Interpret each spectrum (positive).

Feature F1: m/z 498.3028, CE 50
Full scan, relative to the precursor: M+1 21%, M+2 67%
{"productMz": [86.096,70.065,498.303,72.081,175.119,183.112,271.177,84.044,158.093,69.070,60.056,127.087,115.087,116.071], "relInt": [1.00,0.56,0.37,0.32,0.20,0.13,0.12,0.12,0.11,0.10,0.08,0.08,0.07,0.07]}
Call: The ion is C22H40N7O6+. Class: Polypeptides. Observed at 370 s.
Assigned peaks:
- m/z 69.070 C5H9+
- m/z 70.065 C4H8N+
- m/z 72.081 C4H10N+
- m/z 84.044 C4H6NO+
- m/z 86.096 C5H12N+
- m/z 115.087 C5H11N2O+
- m/z 116.071 C5H10NO2+
- m/z 127.087 C6H11N2O+
- m/z 158.093 C6H12N3O2+
- m/z 175.119 C6H15N4O2+
- m/z 183.112 C9H15N2O2+
- m/z 271.177 C12H23N4O3+
- m/z 498.303 C22H40N7O6+ precursor

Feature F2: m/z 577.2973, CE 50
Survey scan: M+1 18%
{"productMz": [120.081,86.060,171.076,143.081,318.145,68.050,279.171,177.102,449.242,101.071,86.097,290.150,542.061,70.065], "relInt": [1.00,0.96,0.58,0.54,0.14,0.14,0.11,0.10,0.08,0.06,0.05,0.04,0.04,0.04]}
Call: Likely formula C27H40N6O8 ([M+H]+, ion C27H41N6O8+). Observed at 351 s.
Assigned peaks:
- m/z 68.050 C4H6N+
- m/z 86.060 C4H8NO+
- m/z 86.097 C5H12N+
- m/z 101.071 C4H9N2O+
- m/z 120.081 C8H10N+
- m/z 143.081 C6H11N2O2+
- m/z 171.076 C7H11N2O3+
- m/z 177.102 C10H13N2O+
- m/z 290.150 C15H20N3O3+
- m/z 318.145 C16H20N3O4+

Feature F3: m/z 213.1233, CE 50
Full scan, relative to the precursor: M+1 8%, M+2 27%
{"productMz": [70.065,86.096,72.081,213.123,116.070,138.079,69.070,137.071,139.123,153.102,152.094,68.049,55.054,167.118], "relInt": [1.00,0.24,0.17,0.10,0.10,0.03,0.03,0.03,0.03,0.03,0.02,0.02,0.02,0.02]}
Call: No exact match. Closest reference: Pro-ile, CCC(C)C(NC(=O)C1CCCN1)C(=O)O ([M+H]+ 229.1547), shifted by -16.0313 (-CH4). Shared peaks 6, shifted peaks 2. Ion C10H17N2O3+, neutral C10H16N2O3. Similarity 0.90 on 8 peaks. Observed at 361 s.
Assigned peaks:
- m/z 55.054 C4H7+ loss of C6H10N2O3
- m/z 68.049 C4H6N+ loss of C6H11NO3
- m/z 69.070 C5H9+ loss of C5H8N2O3
- m/z 70.065 C4H8N+ loss of C6H9NO3
- m/z 72.081 C4H10N+ loss of C6H7NO3
- m/z 86.096 C5H12N+ loss of C5H5NO3
- m/z 116.070 C5H10NO2+ loss of C5H7NO
- m/z 167.118 C9H15N2O+ loss of CH2O2
- m/z 213.123 C10H17N2O3+ precursor

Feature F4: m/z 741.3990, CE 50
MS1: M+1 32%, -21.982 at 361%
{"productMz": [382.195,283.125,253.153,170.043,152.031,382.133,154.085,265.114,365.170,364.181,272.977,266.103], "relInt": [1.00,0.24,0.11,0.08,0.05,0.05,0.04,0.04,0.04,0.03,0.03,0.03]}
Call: The ion is C32H58N6NaO12+. Observed at 384 s.
Assigned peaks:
- m/z 152.031 C5H7NNaO3+
- m/z 170.043 C5H9NNaO4+
- m/z 382.195 C16H29N3NaO6+

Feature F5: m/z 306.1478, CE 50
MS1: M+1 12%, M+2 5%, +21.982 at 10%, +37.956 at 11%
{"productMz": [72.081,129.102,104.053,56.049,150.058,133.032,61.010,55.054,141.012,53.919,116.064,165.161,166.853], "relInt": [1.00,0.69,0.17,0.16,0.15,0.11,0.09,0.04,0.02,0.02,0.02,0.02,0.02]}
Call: Likely formula C12H23N3O4S ([M+H]+, ion C12H24N3O4S+). Observed at 364 s.
Assigned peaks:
- m/z 56.049 C3H6N+
- m/z 61.010 C2H5S+
- m/z 72.081 C4H10N+
- m/z 104.053 C4H10NS+
- m/z 129.102 C6H13N2O+ loss of C6H11NO3S
- m/z 133.032 C5H9O2S+ loss of C7H15N3O2
- m/z 150.058 C5H12NO2S+ loss of C7H12N2O2
Structure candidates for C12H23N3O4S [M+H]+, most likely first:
- 0.23 Val-Gly-Met, CSCCC(NC(=O)CNC(=O)C(N)C(C)C)C(=O)O
- 0.10 Gly-Val-Met, CSCCC(NC(=O)C(NC(=O)CN)C(C)C)C(=O)O
- 0.67 other

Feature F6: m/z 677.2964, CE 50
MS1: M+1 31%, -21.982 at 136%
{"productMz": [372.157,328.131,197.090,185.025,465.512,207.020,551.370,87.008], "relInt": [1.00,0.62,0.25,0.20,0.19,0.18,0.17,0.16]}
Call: Not annotated. Observed at 366 s.

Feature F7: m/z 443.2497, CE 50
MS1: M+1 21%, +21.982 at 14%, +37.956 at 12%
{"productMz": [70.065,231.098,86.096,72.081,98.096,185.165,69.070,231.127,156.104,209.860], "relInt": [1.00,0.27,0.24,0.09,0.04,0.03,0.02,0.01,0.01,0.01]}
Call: Likely formula C20H34N4O7 ([M+H]+, ion C20H35N4O7+). Observed at 374 s.
Assigned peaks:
- m/z 70.065 C4H8N+
- m/z 72.081 C4H10N+
- m/z 86.096 C5H12N+
- m/z 98.096 C6H12N+
- m/z 231.098 C9H15N2O5+
Structure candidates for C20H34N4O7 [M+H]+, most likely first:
- 0.08 CCC(C)C(N)C(=O)NC(C(=O)N1CCCC1C(=O)NC(CC(=O)O)C(=O)O)C(C)C (in silico)
- 0.03 CCC(C)C(NC(=O)C(N)C(C)C)C(=O)N1CCCC1C(=O)NC(CC(=O)O)C(=O)O (in silico)
- 0.89 other

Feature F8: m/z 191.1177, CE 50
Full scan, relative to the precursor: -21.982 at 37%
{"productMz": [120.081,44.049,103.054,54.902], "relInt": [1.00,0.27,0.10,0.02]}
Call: The ion is C11H15N2O+. Observed at 383 s.
Assigned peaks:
- m/z 44.049 C2H6N+ loss of C9H9NO
- m/z 103.054 C8H7+ loss of C3H8N2O
- m/z 120.081 C8H10N+ loss of C3H5NO

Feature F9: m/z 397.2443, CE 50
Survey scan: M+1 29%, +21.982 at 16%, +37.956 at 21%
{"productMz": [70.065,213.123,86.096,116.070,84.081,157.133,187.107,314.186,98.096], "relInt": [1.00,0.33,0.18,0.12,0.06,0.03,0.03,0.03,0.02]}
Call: Likely formula C19H32N4O5 ([M+H]+, ion C19H33N4O5+). Class: Polypeptides. Observed at 356 s.
Assigned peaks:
- m/z 70.065 C4H8N+
- m/z 84.081 C5H10N+
- m/z 86.096 C5H12N+
- m/z 116.070 C5H10NO2+
- m/z 213.123 C10H17N2O3+ loss of C9H16N2O2
Structure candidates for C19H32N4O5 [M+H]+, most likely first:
- 0.05 CC(C)CC(N)C(=O)NC(C)C(=O)N1CCCC1C(=O)N1CCCC1C(=O)O (in silico)
- 0.04 CC(C)CC(NC(=O)C(C)N)C(=O)N1CCCC1C(=O)N1CCCC1C(=O)O (in silico)
- 0.04 CCC(C)C(NC(=O)C(C)N)C(=O)N1CCCC1C(=O)N1CCCC1C(=O)O (in silico)
- 0.03 CCC(C)C(N)C(=O)NC(C)C(=O)N1CCCC1C(=O)N1CCCC1C(=O)O (in silico)
- 0.84 other

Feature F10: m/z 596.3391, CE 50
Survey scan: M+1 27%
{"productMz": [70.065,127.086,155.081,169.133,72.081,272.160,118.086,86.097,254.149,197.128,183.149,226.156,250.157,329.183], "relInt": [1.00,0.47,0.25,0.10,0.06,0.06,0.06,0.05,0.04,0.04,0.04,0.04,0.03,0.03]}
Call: The ion is C27H46N7O8+. Class: Polypeptides. Observed at 340 s.
Assigned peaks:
- m/z 70.065 C4H8N+
- m/z 72.081 C4H10N+
- m/z 86.097 C5H12N+
- m/z 118.086 C5H12NO2+
- m/z 127.086 C6H11N2O+
- m/z 155.081 C7H11N2O2+
- m/z 169.133 C9H17N2O+
- m/z 197.128 C10H17N2O2+
- m/z 272.160 C12H22N3O4+

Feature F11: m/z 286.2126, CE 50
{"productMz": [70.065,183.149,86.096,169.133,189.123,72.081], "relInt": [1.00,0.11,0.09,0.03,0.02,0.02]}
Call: Likely formula C14H27N3O3 ([M+H]+, ion C14H28N3O3+). Class: Carboxylic acids and derivatives. Observed at 371 s.
Assigned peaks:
- m/z 70.065 C4H8N+
- m/z 86.096 C5H12N+
- m/z 183.149 C10H19N2O+ loss of C4H9NO2

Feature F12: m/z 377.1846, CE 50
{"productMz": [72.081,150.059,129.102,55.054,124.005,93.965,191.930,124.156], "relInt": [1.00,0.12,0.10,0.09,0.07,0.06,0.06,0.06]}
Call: Likely formula C15H28N4O5S ([M+H]+, ion C15H29N4O5S+). Class: Polypeptides. Observed at 349 s.
Assigned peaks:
- m/z 55.054 C4H7+
- m/z 72.081 C4H10N+
- m/z 129.102 C6H13N2O+
- m/z 150.059 C5H12NO2S+

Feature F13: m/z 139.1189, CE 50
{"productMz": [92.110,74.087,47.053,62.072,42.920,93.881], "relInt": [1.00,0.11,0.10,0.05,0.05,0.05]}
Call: Not annotated. Observed at 347 s.

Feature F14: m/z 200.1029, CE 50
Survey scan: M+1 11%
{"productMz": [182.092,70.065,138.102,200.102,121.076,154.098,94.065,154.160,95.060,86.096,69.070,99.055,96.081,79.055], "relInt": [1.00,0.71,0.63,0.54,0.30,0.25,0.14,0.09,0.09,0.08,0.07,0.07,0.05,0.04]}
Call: Likely formula C8H13N3O3 ([M+H]+, ion C8H14N3O3+). Class: Carboxylic acids and derivatives. Observed at 381 s.
Assigned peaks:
- m/z 69.070 C5H9+ loss of C3H5N3O3
- m/z 70.065 C4H8N+ loss of C4H6N2O3
- m/z 86.096 C5H12N+ loss of C3H2N2O3
- m/z 94.065 C6H8N+ loss of C2H6N2O3
- m/z 95.060 C5H7N2+ loss of C3H7NO3
- m/z 96.081 C6H10N+ loss of C2H4N2O3
- m/z 99.055 C4H7N2O+ loss of C4H7NO2
- m/z 121.076 C7H9N2+ loss of CH5NO3
- m/z 138.102 C7H12N3+ loss of CH2O3
- m/z 154.098 C7H12N3O+ loss of CH2O2
- m/z 182.092 C8H12N3O2+ loss of H2O
- m/z 200.102 C8H14N3O3+ precursor

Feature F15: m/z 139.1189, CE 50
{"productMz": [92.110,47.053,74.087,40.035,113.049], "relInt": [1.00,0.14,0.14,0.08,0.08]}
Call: No confident match or formula. Observed at 351 s.

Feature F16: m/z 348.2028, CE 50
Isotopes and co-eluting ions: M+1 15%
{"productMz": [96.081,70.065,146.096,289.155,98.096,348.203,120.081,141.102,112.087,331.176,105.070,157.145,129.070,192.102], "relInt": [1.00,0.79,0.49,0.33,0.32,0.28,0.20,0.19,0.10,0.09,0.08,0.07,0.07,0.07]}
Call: The ion is C17H26N5O3+. Class: Carboxylic acids and derivatives. Observed at 371 s.
Assigned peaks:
- m/z 70.065 C4H8N+
- m/z 96.081 C6H10N+
- m/z 98.096 C6H12N+
- m/z 105.070 C8H9+
- m/z 112.087 C5H10N3+
- m/z 120.081 C8H10N+
- m/z 129.070 C10H9+
- m/z 141.102 C7H13N2O+
- m/z 146.096 C10H12N+
- m/z 157.145 C7H17N4+ loss of C10H9NO3
- m/z 192.102 C11H14NO2+ loss of C6H12N4O
- m/z 289.155 C16H21N2O3+ loss of CH5N3
- m/z 331.176 C17H23N4O3+ loss of NH3
- m/z 348.203 C17H26N5O3+ precursor

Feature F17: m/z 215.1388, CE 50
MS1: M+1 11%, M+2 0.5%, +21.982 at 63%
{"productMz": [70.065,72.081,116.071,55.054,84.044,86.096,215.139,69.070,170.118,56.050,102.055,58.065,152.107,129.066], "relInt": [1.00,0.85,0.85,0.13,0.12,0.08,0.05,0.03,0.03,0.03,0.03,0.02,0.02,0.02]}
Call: [M+H]+ of C10H18N2O3. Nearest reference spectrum Valylproline, CC(C)C(N)C(=O)N1CCCC1C(=O)O; the fit is partial, so an isomer is as likely. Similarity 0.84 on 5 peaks. Observed at 382 s.
Assigned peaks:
- m/z 55.054 C4H7+ loss of C6H12N2O3
- m/z 70.065 C4H8N+ loss of C6H11NO3
- m/z 72.081 C4H10N+ loss of C6H9NO3
- m/z 84.044 C4H6NO+ loss of C6H13NO2
- m/z 86.096 C5H12N+ loss of C5H7NO3
- m/z 116.071 C5H10NO2+ loss of C5H9NO
- m/z 215.139 C10H19N2O3+ precursor

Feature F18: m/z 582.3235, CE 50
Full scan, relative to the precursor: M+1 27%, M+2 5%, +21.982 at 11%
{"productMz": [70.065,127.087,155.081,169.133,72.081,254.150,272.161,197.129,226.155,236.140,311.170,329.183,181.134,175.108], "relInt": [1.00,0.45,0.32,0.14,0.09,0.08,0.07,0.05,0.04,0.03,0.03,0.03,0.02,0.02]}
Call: The ion is C26H44N7O8+. Observed at 383 s.
Assigned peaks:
- m/z 70.065 C4H8N+
- m/z 72.081 C4H10N+
- m/z 127.087 C6H11N2O+
- m/z 155.081 C7H11N2O2+
- m/z 169.133 C9H17N2O+
- m/z 197.129 C10H17N2O2+
- m/z 226.155 C11H20N3O2+
- m/z 254.150 C12H20N3O3+
- m/z 272.161 C13H18N7+

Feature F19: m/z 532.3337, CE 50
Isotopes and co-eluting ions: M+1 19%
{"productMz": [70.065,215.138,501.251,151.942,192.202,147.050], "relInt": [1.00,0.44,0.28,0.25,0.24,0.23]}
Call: Not annotated. Observed at 346 s.

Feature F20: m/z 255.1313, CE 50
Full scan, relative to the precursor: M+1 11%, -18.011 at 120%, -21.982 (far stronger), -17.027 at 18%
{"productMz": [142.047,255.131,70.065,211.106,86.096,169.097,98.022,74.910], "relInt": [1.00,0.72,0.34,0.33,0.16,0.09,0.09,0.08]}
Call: Likely formula C10H20N2O4 ([M+Na]+, ion C10H20N2NaO4+). Class: Carboxylic acids and derivatives. Observed at 387 s.
Assigned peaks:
- m/z 70.065 C4H8N+ loss of C6H12NNaO4
- m/z 86.096 C5H12N+ loss of C5H8NNaO4
- m/z 98.022 C2H5NNaO2+ loss of C8H15NO2
- m/z 142.047 C4H9NNaO3+ loss of C6H11NO
- m/z 169.097 C8H13N2O2+ loss of C2H7NaO2
- m/z 211.106 C8H16N2NaO3+ loss of C2H4O
- m/z 255.131 C10H20N2NaO4+ precursor
Structure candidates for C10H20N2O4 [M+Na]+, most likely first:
- 0.15 Thr-Ile, CCC(C)C(NC(=O)C(N)C(C)O)C(=O)O
- 0.07 Threonylleucine, CC(C)CC(NC(=O)C(N)C(C)O)C(=O)O
- 0.78 other

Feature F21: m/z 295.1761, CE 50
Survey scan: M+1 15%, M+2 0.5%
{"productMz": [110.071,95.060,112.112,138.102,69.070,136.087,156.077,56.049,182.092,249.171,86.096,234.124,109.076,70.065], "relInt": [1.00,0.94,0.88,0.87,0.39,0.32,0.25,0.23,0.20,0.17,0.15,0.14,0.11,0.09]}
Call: Likely formula C14H22N4O3 ([M+H]+, ion C14H23N4O3+). Class: Carboxylic acids and derivatives. Observed at 374 s.
Assigned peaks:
- m/z 56.049 C3H6N+
- m/z 69.070 C5H9+
- m/z 70.065 C4H8N+
- m/z 86.096 C5H12N+
- m/z 95.060 C5H7N2+
- m/z 109.076 C6H9N2+ loss of C8H14N2O3
- m/z 110.071 C5H8N3+ loss of C9H15NO3
- m/z 112.112 C7H14N+ loss of C7H9N3O3
- m/z 136.087 C7H10N3+ loss of C7H13NO3
- m/z 138.102 C7H12N3+ loss of C7H11NO3
- m/z 156.077 C6H10N3O2+ loss of C8H13NO
- m/z 182.092 C8H12N3O2+ loss of C6H11NO
- m/z 234.124 C12H16N3O2+ loss of C2H7NO
- m/z 249.171 C13H21N4O+ loss of CH2O2

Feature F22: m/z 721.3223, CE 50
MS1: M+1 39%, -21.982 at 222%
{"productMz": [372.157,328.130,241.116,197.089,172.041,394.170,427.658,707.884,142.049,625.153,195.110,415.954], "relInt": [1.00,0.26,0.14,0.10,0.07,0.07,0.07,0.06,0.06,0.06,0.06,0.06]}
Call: The ion is C28H54N6NaO10S2+. Observed at 361 s.
Assigned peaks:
- m/z 172.041 C5H11NNaO2S+
- m/z 195.110 C8H16N2NaO2+

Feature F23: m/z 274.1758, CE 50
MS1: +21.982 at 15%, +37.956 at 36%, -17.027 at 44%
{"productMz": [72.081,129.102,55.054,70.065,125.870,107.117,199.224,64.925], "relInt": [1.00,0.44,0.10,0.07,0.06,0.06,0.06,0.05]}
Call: Likely formula C12H23N3O4 ([M+H]+, ion C12H24N3O4+). Observed at 356 s.
Assigned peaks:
- m/z 55.054 C4H7+
- m/z 70.065 C4H8N+
- m/z 72.081 C4H10N+
- m/z 129.102 C6H13N2O+ loss of C6H11NO3

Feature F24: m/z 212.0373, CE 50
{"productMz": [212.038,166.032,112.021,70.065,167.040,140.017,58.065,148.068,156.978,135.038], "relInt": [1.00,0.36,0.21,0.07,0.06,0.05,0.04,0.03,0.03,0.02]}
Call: Likely formula C9H9NO3S ([M+H]+, ion C9H10NO3S+). Observed at 384 s.
Assigned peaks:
- m/z 112.021 C5H6NS+ loss of C4H4O3
- m/z 140.017 C6H6NOS+ loss of C3H4O2
- m/z 166.032 C8H8NOS+ loss of CH2O2
- m/z 167.040 C8H9NOS+•
- m/z 212.038 C9H10NO3S+ precursor

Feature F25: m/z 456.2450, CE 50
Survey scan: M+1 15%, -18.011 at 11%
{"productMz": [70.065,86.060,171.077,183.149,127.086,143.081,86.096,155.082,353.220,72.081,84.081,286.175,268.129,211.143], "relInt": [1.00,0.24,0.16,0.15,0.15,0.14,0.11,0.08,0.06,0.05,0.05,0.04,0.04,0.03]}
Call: Likely formula C20H33N5O7 ([M+H]+, ion C20H34N5O7+). Class: Polypeptides. Observed at 389 s.
Assigned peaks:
- m/z 70.065 C4H8N+
- m/z 72.081 C4H10N+
- m/z 84.081 C5H10N+
- m/z 86.060 C4H8NO+
- m/z 86.096 C5H12N+
- m/z 127.086 C6H11N2O+
- m/z 143.081 C6H11N2O2+
- m/z 155.082 C7H11N2O2+
- m/z 171.077 C7H11N2O3+
- m/z 183.149 C10H19N2O+
- m/z 286.175 C13H24N3O4+ loss of C7H10N2O3

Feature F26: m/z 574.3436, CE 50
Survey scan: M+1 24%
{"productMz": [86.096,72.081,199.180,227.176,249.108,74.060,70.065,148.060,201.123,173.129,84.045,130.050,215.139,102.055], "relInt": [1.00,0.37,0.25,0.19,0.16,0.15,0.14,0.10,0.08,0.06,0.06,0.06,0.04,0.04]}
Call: The ion is C26H48N5O9+. Observed at 357 s.
Assigned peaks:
- m/z 70.065 C4H8N+
- m/z 72.081 C4H10N+
- m/z 74.060 C3H8NO+
- m/z 84.045 C4H6NO+
- m/z 86.096 C5H12N+
- m/z 130.050 C5H8NO3+
- m/z 148.060 C5H10NO4+
- m/z 173.129 C8H17N2O2+
- m/z 199.180 C11H23N2O+
- m/z 201.123 C9H17N2O3+
- m/z 227.176 C12H23N2O2+
- m/z 249.108 C9H17N2O6+

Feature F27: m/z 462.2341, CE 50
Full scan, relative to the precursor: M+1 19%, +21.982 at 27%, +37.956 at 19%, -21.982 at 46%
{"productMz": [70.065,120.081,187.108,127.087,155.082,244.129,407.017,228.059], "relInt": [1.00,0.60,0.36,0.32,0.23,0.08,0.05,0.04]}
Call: Likely formula C22H31N5O6 ([M+H]+, ion C22H32N5O6+). Class: Polypeptides. Observed at 381 s.
Assigned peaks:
- m/z 70.065 C4H8N+
- m/z 120.081 C8H10N+
- m/z 127.087 C6H11N2O+
- m/z 155.082 C7H11N2O2+
- m/z 187.108 C8H15N2O3+
- m/z 244.129 C10H18N3O4+
Structure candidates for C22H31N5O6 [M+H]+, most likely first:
- 0.14 CC(NC(=O)C1CCCN1C(=O)CNC(=O)C(C)NC(=O)C(N)Cc1ccccc1)C(=O)O (in silico)
- 0.07 CC(N)C(=O)NC(Cc1ccccc1)C(=O)NCC(=O)N1CCCC1C(=O)NC(C)C(=O)O (in silico)
- 0.79 other

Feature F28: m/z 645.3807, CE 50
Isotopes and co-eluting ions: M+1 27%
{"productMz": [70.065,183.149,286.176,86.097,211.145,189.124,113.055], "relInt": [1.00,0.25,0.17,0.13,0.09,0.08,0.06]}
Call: Formula C38H49FN4O4 ([M+H]+), rings plus double bonds: 16. No structure assigned. Observed at 370 s.
Assigned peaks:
- m/z 70.065 C4H8N+
- m/z 86.097 C5H12N+
- m/z 183.149 C10H19N2O+
- m/z 189.124 C8H17N2O3+
- m/z 211.145 C8H20FN2O3+
- m/z 286.176 C13H24N3O4+

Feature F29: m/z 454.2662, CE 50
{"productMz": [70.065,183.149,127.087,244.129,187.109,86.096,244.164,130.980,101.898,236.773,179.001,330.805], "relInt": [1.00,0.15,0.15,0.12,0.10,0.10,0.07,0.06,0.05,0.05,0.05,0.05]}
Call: Likely formula C21H35N5O6 ([M+H]+, ion C21H36N5O6+). Observed at 350 s.
Assigned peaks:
- m/z 70.065 C4H8N+
- m/z 86.096 C5H12N+
- m/z 127.087 C6H11N2O+
- m/z 183.149 C10H19N2O+
- m/z 244.129 C10H18N3O4+

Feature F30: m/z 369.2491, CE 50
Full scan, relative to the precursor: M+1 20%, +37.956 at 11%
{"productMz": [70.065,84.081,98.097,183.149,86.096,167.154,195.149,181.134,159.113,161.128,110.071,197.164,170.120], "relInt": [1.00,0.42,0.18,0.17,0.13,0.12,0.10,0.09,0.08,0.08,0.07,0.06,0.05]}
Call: Tentative composition C18H33N4O4+. Observed at 376 s.
Assigned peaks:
- m/z 70.065 C4H8N+
- m/z 84.081 C5H10N+
- m/z 86.096 C5H12N+
- m/z 98.097 C6H12N+
- m/z 110.071 C5H8N3+
- m/z 159.113 C7H15N2O2+
- m/z 161.128 C7H17N2O2+
- m/z 167.154 C10H19N2+
- m/z 181.134 C10H17N2O+ loss of C8H16N2O3
- m/z 183.149 C10H19N2O+ loss of C8H14N2O3
- m/z 195.149 C11H19N2O+ loss of C7H14N2O3
- m/z 197.164 C11H21N2O+ loss of C7H12N2O3

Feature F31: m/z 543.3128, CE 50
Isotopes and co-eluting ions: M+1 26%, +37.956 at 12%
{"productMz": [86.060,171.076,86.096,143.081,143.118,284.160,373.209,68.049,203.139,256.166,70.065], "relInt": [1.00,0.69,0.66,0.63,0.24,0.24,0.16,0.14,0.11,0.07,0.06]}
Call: Likely formula C24H42N6O8 ([M+H]+, ion C24H43N6O8+). Observed at 361 s.
Assigned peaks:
- m/z 68.049 C4H6N+
- m/z 70.065 C4H8N+
- m/z 86.060 C4H8NO+
- m/z 86.096 C5H12N+
- m/z 143.081 C6H11N2O2+
- m/z 143.118 C7H15N2O+
- m/z 171.076 C7H11N2O3+
- m/z 203.139 C9H19N2O3+
- m/z 256.166 C12H22N3O3+
- m/z 284.160 C13H22N3O4+

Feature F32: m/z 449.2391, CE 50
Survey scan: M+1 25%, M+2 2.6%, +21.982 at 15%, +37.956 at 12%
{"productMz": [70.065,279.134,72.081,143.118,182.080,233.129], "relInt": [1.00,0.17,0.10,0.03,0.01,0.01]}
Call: Likely formula C22H32N4O6 ([M+H]+, ion C22H33N4O6+). Class: Polypeptides. Observed at 377 s.
Assigned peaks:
- m/z 70.065 C4H8N+
- m/z 72.081 C4H10N+
- m/z 279.134 C14H19N2O4+ loss of C8H14N2O2
Structure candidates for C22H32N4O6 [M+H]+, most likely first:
- 0.10 CC(N)C(=O)NC(C(=O)N1CCCC1C(=O)NC(Cc1ccc(O)cc1)C(=O)O)C(C)C (in silico)
- 0.90 other

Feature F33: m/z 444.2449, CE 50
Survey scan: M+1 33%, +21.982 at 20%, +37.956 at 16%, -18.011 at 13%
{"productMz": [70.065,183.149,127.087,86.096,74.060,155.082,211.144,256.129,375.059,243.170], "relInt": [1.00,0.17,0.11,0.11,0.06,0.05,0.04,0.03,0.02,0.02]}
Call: Likely formula C19H33N5O7 ([M+H]+, ion C19H34N5O7+). Class: Polypeptides. Observed at 384 s.
Assigned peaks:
- m/z 70.065 C4H8N+
- m/z 74.060 C3H8NO+
- m/z 86.096 C5H12N+
- m/z 127.087 C6H11N2O+
- m/z 155.082 C7H11N2O2+
- m/z 183.149 C10H19N2O+

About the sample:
Organism or sample type: Escherichia coli
Instrument: Thermo Orbitrap Exploris 240
Run details: material: culture supernatant; strain: clinical isolate; time: 0 h; treatment: untreated growth control
Data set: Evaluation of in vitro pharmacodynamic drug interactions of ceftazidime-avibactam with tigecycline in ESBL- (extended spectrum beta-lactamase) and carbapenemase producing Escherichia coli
